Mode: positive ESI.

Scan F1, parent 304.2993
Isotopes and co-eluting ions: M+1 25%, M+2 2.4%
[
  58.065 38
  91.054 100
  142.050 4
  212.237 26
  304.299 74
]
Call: [M]+ of C21H38N: Benzododecinium, CCCCCCCCCCCC[N+](C)(C)Cc1ccccc1, or an isomer much like it. Likely class: Benzene and substituted derivatives. (p = 0.97). tR 891 s. Energy setting: 50.
Structure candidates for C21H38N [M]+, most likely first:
- Benzododecinium, CCCCCCCCCCCC[N+](C)(C)Cc1ccccc1 97%
- other 3%
Annotated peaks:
- 58.065 = C3H8N+
- 91.054 = C7H7+
- 212.237 = C14H30N+ (C7H8 lost)
- 304.299 = C21H38N+ precursor

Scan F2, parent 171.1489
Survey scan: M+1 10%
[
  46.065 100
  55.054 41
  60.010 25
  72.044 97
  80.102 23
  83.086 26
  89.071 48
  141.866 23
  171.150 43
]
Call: C9H18N2O, seen as [M+H]+; assigned to 3-Cyclohexyl-1,1-dimethylurea, CN(C)C(=O)NC1CCCCC1. (p = 0.91). tR 891 s. Energy setting: 50.
Structure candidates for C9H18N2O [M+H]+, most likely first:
- 3-Cyclohexyl-1,1-dimethylurea, CN(C)C(=O)NC1CCCCC1 91%
- other 9%
Annotated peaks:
- 46.065 = C2H8N+
- 55.054 = C4H7+
- 72.044 = C3H6NO+ (C6H13N lost)
- 83.086 = C6H11+ (piece *C1CCCCC1)
- 89.071 = C3H9N2O+ (C6H10 lost)
- 171.150 = C9H19N2O+ precursor

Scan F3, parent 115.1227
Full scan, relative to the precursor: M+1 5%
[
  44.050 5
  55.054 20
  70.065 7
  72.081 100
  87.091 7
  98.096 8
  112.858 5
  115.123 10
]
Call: C6H15N2+; most likely C6H14N2 as [M+H]+. No structure assigned. (p = 0.74). tR 892 s. Energy setting: 50.
Structure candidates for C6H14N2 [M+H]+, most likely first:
- 2,4,5-trimethylimidazolidine, CC1NC(C)C(C)N1 5%
- 2-methyl-1,3-diazepane, CC1NCCCCN1 4%
- N'-ethenylbutane-1,4-diamine, C=CNCCCCN 4%
- 2-(aziridin-1-yl)-2-methylpropan-1-amine, CC(C)(CN)N1CC1 3%
- other 84%
Annotated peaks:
- 44.050 = C2H6N+ (C4H9N lost)
- 55.054 = C4H7+ (C2H8N2 lost)
- 70.065 = C4H8N+ (C2H7N lost)
- 72.081 = C4H10N+ (C2H5N lost)
- 87.091 = C4H11N2+ (C2H4 lost)
- 98.096 = C6H12N+ (NH3 lost)
- 115.123 = C6H15N2+ precursor

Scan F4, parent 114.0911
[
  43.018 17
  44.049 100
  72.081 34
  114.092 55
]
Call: Composition C6H12NO+; not identified further. (p = 0.97). tR 893 s. Energy setting: 50.
Annotated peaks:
- 43.018 = C2H3O+ (C4H9N lost)
- 44.049 = C2H6N+ (C4H6O lost)
- 72.081 = C4H10N+ (C2H2O lost)
- 114.092 = C6H12NO+ precursor

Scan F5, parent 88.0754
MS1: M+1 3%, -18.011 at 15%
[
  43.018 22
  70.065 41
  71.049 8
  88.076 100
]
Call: C4H10NO+; most likely C4H9NO as [M+H]+. No structure assigned. (p = 0.95). tR 893 s. Energy setting: 50.
Structure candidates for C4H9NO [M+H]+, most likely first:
- 3-aminobutan-2-one, CC(=O)C(C)N 23%
- 4-iminobutan-2-ol, CC(O)CC=N 3%
- other 74%
Annotated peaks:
- 43.018 = C2H3O+ (C2H7N lost)
- 70.065 = C4H8N+ (H2O lost)
- 71.049 = C4H7O+ (NH3 lost)
- 88.076 = C4H10NO+ precursor

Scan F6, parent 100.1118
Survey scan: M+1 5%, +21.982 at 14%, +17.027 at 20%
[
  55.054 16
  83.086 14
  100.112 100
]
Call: Composition C6H14N+; not identified further. (p = 1.00). tR 893 s. Energy setting: 50.
Annotated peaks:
- 55.054 = C4H7+ (C2H7N lost)
- 83.086 = C6H11+ (NH3 lost)
- 100.112 = C6H14N+ precursor

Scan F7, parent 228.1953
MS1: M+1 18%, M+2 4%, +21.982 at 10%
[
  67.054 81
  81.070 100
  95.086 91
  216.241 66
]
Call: Composition C13H26NO2+; not identified further. (p = 1.00). tR 893 s. Energy setting: 50.
Annotated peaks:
- 67.054 = C5H7+
- 81.070 = C6H9+
- 95.086 = C7H11+

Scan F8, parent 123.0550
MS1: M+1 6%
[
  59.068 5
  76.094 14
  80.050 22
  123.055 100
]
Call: Composition C6H7N2O+; not identified further. (p = 1.00). tR 893 s. Energy setting: 50.
Structure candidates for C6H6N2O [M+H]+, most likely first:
- Nicotinamide, NC(=O)c1cccnc1 32%
- 4H-pyrrolo[1,2-e][1,2,5]oxadiazine, C1=NOc2cccn2C1 16%
- Isonicotinamide, NC(=O)c1ccncc1 9%
- other 43%
Annotated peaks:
- 80.050 = C5H6N+ (HNCO lost)
- 123.055 = C6H7N2O+ precursor

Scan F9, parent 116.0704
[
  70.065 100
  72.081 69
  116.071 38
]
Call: C5H9NO2, seen as [M+H]+; assigned to Proline, O=C(O)C1CCCN1. Likely class: Carboxylic acids and derivatives. (p = 0.95). tR 894 s. Energy setting: 50.
Structure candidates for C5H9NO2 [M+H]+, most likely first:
- Proline, O=C(O)C1CCCN1 95%
- other 5%
Annotated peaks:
- 70.065 = C4H8N+ pyrrolinium (proline/pyrrolidine immonium)
- 72.081 = C4H10N+ (CO2 lost)
- 116.071 = C5H10NO2+ precursor

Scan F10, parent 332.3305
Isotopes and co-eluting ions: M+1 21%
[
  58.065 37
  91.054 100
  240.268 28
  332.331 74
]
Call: Composition C23H42N+; not identified further. Likely class: Benzene and substituted derivatives. (p = 1.00). tR 894 s. Energy setting: 50.
Annotated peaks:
- 58.065 = C3H8N+
- 91.054 = C7H7+
- 240.268 = C16H34N+ (C7H8 lost)
- 332.331 = C23H42N+ precursor

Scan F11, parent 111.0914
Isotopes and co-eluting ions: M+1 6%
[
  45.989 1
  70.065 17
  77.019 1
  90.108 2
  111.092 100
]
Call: Composition C6H11N2+; not identified further. (p = 0.99). tR 895 s. Energy setting: 50.
Annotated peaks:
- 70.065 = C4H8N+ (C2H3N lost)
- 111.092 = C6H11N2+ precursor

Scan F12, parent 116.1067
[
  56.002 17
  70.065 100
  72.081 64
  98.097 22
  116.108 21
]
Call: Composition C6H14NO+; not identified further. (p = 1.00). tR 895 s. Energy setting: 50.
Annotated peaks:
- 70.065 = C4H8N+ (C2H6O lost)
- 72.081 = C4H10N+ (C2H4O lost)
- 98.097 = C6H12N+ (H2O lost)
- 116.108 = C6H14NO+ precursor

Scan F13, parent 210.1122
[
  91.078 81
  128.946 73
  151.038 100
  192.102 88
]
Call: Composition C11H16NO3+; not identified further. (p = 0.92). tR 896 s. Energy setting: 50.
Annotated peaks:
- 151.038 = C8H7O3+ (C3H9N lost)
- 192.102 = C11H14NO2+ (H2O lost)

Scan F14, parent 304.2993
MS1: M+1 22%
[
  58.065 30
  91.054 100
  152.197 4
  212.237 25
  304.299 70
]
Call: [M]+ of C21H38N: Benzododecinium, CCCCCCCCCCCC[N+](C)(C)Cc1ccccc1, or an isomer much like it. Likely class: Benzene and substituted derivatives. (p = 0.97). tR 896 s. Energy setting: 50.
Structure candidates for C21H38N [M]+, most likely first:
- Benzododecinium, CCCCCCCCCCCC[N+](C)(C)Cc1ccccc1 97%
- other 3%
Annotated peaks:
- 58.065 = C3H8N+
- 91.054 = C7H7+
- 212.237 = C14H30N+ (C7H8 lost)
- 304.299 = C21H38N+ precursor

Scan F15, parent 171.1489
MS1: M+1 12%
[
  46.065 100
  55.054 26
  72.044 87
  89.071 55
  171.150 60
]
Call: C9H19N2O+; most likely C9H18N2O as [M+H]+. No structure assigned. (p = 0.99). tR 896 s. Energy setting: 50.
Structure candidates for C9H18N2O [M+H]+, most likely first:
- 3-Cyclohexyl-1,1-dimethylurea, CN(C)C(=O)NC1CCCCC1 31%
- other 69%
Annotated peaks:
- 46.065 = C2H8N+
- 55.054 = C4H7+
- 72.044 = C3H6NO+ (C6H13N lost)
- 89.071 = C3H9N2O+ (C6H10 lost)
- 171.150 = C9H19N2O+ precursor

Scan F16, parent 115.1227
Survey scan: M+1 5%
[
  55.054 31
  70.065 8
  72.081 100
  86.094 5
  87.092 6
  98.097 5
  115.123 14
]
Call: C6H15N2+; most likely C6H14N2 as [M+H]+. No structure assigned. (p = 0.74). tR 896 s. Energy setting: 50.
Structure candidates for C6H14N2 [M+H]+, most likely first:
- 2,4,5-trimethylimidazolidine, CC1NC(C)C(C)N1 5%
- 2-methyl-1,3-diazepane, CC1NCCCCN1 4%
- N'-ethenylbutane-1,4-diamine, C=CNCCCCN 4%
- 2-(aziridin-1-yl)-2-methylpropan-1-amine, CC(C)(CN)N1CC1 3%
- other 84%
Annotated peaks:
- 55.054 = C4H7+ (C2H8N2 lost)
- 70.065 = C4H8N+ (C2H7N lost)
- 72.081 = C4H10N+ (C2H5N lost)
- 87.092 = C4H11N2+ (C2H4 lost)
- 98.097 = C6H12N+ (NH3 lost)
- 115.123 = C6H15N2+ precursor

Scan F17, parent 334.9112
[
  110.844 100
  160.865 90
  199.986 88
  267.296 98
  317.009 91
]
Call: Unknown. tR 896 s. Energy setting: 50.

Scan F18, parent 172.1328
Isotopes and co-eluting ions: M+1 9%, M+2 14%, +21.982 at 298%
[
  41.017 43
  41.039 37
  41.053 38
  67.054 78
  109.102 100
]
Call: Composition C9H18NO2+; not identified further. (p = 1.00). tR 897 s. Energy setting: 50.
Annotated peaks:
- 41.039 = C3H5+
- 67.054 = C5H7+
- 109.102 = C8H13+ (CH5NO2 lost)

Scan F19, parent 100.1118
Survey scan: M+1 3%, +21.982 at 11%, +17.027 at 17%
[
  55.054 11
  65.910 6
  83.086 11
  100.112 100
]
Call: Composition C6H14N+; not identified further. (p = 1.00). tR 898 s. Energy setting: 50.
Annotated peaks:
- 55.054 = C4H7+ (C2H7N lost)
- 83.086 = C6H11+ (NH3 lost)
- 100.112 = C6H14N+ precursor

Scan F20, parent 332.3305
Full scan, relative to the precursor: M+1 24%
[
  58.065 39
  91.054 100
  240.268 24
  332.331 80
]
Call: [M]+ of C23H42N: Benzyl-dimethyl-tetradecylammonium, CCCCCCCCCCCCCC[N+](C)(C)Cc1ccccc1, or an isomer much like it. Likely class: Benzene and substituted derivatives. (p = 0.96). tR 899 s. Energy setting: 50.
Structure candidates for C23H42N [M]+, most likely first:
- Benzyl-dimethyl-tetradecylammonium, CCCCCCCCCCCCCC[N+](C)(C)Cc1ccccc1 96%
- other 4%
Annotated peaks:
- 58.065 = C3H8N+
- 91.054 = C7H7+
- 240.268 = C16H34N+ (C7H8 lost)
- 332.331 = C23H42N+ precursor

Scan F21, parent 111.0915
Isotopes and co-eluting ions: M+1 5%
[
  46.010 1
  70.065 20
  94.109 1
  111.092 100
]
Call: Composition C6H11N2+; not identified further. (p = 0.99). tR 900 s. Energy setting: 50.
Annotated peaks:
- 70.065 = C4H8N+ (C2H3N lost)
- 111.092 = C6H11N2+ precursor

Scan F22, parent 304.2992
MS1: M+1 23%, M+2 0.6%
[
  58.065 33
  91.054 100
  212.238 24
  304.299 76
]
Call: [M]+ of C21H38N: Benzododecinium, CCCCCCCCCCCC[N+](C)(C)Cc1ccccc1, or an isomer much like it. Likely class: Benzene and substituted derivatives. (p = 0.97). tR 901 s. Energy setting: 50.
Structure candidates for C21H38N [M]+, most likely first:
- Benzododecinium, CCCCCCCCCCCC[N+](C)(C)Cc1ccccc1 97%
- other 3%
Annotated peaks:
- 58.065 = C3H8N+
- 91.054 = C7H7+
- 212.238 = C14H30N+ (C7H8 lost)
- 304.299 = C21H38N+ precursor

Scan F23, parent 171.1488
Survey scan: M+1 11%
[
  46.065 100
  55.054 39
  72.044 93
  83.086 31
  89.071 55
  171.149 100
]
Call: C9H18N2O, seen as [M+H]+; assigned to 3-Cyclohexyl-1,1-dimethylurea, CN(C)C(=O)NC1CCCCC1. Likely class: Organic carbonic acids and derivatives. (p = 0.92). tR 901 s. Energy setting: 50.
Structure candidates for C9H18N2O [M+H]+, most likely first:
- 3-Cyclohexyl-1,1-dimethylurea, CN(C)C(=O)NC1CCCCC1 92%
- other 8%
Annotated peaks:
- 46.065 = C2H8N+
- 55.054 = C4H7+
- 72.044 = C3H6NO+ (C6H13N lost)
- 83.086 = C6H11+ (piece *C1CCCCC1)
- 89.071 = C3H9N2O+ (C6H10 lost)
- 171.149 = C9H19N2O+ precursor

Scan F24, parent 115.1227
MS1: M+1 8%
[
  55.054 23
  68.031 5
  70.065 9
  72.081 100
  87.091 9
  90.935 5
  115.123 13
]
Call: C6H15N2+; most likely C6H14N2 as [M+H]+. No structure assigned. (p = 0.74). tR 901 s. Energy setting: 50.
Structure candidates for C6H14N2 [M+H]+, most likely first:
- 2,4,5-trimethylimidazolidine, CC1NC(C)C(C)N1 5%
- 2-methyl-1,3-diazepane, CC1NCCCCN1 4%
- N'-ethenylbutane-1,4-diamine, C=CNCCCCN 4%
- 2-(aziridin-1-yl)-2-methylpropan-1-amine, CC(C)(CN)N1CC1 3%
- other 84%
Annotated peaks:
- 55.054 = C4H7+ (C2H8N2 lost)
- 70.065 = C4H8N+ (C2H7N lost)
- 72.081 = C4H10N+ (C2H5N lost)
- 87.091 = C4H11N2+ (C2H4 lost)
- 115.123 = C6H15N2+ precursor

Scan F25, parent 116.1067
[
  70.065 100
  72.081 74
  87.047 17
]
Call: Composition C6H14NO+; not identified further. (p = 1.00). tR 901 s. Energy setting: 50.
Annotated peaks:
- 70.065 = C4H8N+ (C2H6O lost)
- 72.081 = C4H10N+ (C2H4O lost)

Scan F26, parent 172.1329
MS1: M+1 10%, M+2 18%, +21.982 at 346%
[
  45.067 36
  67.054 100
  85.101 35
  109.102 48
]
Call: Composition C9H18NO2+; not identified further. (p = 0.99). tR 902 s. Energy setting: 50.
Annotated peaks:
- 67.054 = C5H7+
- 85.101 = C6H13+ (C3H5NO2 lost)
- 109.102 = C8H13+ (CH5NO2 lost)

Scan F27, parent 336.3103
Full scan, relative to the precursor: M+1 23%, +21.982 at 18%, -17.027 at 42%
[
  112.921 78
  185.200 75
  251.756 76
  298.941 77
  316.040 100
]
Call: No annotation. tR 902 s. Energy setting: 50.

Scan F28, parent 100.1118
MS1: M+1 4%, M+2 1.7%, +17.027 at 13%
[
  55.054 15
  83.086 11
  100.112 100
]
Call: Composition C6H14N+; not identified further. (p = 1.00). tR 903 s. Energy setting: 50.
Annotated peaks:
- 55.054 = C4H7+ (C2H7N lost)
- 83.086 = C6H11+ (NH3 lost)
- 100.112 = C6H14N+ precursor

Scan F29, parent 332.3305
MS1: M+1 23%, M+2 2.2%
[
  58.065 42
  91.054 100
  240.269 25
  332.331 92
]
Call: [M]+ of C23H42N: Benzyl-dimethyl-tetradecylammonium, CCCCCCCCCCCCCC[N+](C)(C)Cc1ccccc1, or an isomer much like it. Likely class: Benzene and substituted derivatives. (p = 0.97). tR 903 s. Energy setting: 50.
Structure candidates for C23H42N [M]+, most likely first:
- Benzyl-dimethyl-tetradecylammonium, CCCCCCCCCCCCCC[N+](C)(C)Cc1ccccc1 97%
- other 3%
Annotated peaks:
- 58.065 = C3H8N+
- 91.054 = C7H7+
- 240.269 = C16H34N+ (C7H8 lost)
- 332.331 = C23H42N+ precursor

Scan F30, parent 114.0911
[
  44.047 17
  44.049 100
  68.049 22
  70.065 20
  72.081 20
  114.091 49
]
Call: Composition C6H12NO+; not identified further. (p = 0.99). tR 904 s. Energy setting: 50.
Structure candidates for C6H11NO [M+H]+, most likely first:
- 1-Methyl-4-piperidone, CN1CCC(=O)CC1 8%
- N-acetylpyrrolidine, CC(=O)N1CCCC1 4%
- other 88%
Annotated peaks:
- 44.049 = C2H6N+ (C4H6O lost)
- 68.049 = C4H6N+ (C2H6O lost)
- 70.065 = C4H8N+ (C2H4O lost)
- 72.081 = C4H10N+ (C2H2O lost)
- 114.091 = C6H12NO+ precursor

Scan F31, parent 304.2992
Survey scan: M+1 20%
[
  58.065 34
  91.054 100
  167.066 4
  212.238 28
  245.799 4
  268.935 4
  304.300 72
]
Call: Composition C21H38N+; not identified further. Likely class: Benzene and substituted derivatives. (p = 1.00). tR 905 s. Energy setting: 50.
Annotated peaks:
- 58.065 = C3H8N+
- 91.054 = C7H7+
- 212.238 = C14H30N+ (C7H8 lost)
- 304.300 = C21H38N+ precursor

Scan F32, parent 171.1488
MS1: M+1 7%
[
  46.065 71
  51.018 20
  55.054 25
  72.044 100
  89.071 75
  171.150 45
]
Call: C9H18N2O, seen as [M+H]+; assigned to 3-Cyclohexyl-1,1-dimethylurea, CN(C)C(=O)NC1CCCCC1. Likely class: Organic carbonic acids and derivatives. (p = 0.91). tR 905 s. Energy setting: 50.
Structure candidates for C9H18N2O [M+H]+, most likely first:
- 3-Cyclohexyl-1,1-dimethylurea, CN(C)C(=O)NC1CCCCC1 91%
- other 9%
Annotated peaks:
- 46.065 = C2H8N+
- 55.054 = C4H7+
- 72.044 = C3H6NO+ (C6H13N lost)
- 89.071 = C3H9N2O+ (C6H10 lost)
- 171.150 = C9H19N2O+ precursor

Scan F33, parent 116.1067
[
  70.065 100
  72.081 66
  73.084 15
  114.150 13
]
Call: Composition C6H14NO+; not identified further. (p = 1.00). tR 907 s. Energy setting: 50.
Annotated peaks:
- 70.065 = C4H8N+ (C2H6O lost)
- 72.081 = C4H10N+ (C2H4O lost)

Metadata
Acquired on: Thermo Orbitrap Exploris 240
Run type: blank
Data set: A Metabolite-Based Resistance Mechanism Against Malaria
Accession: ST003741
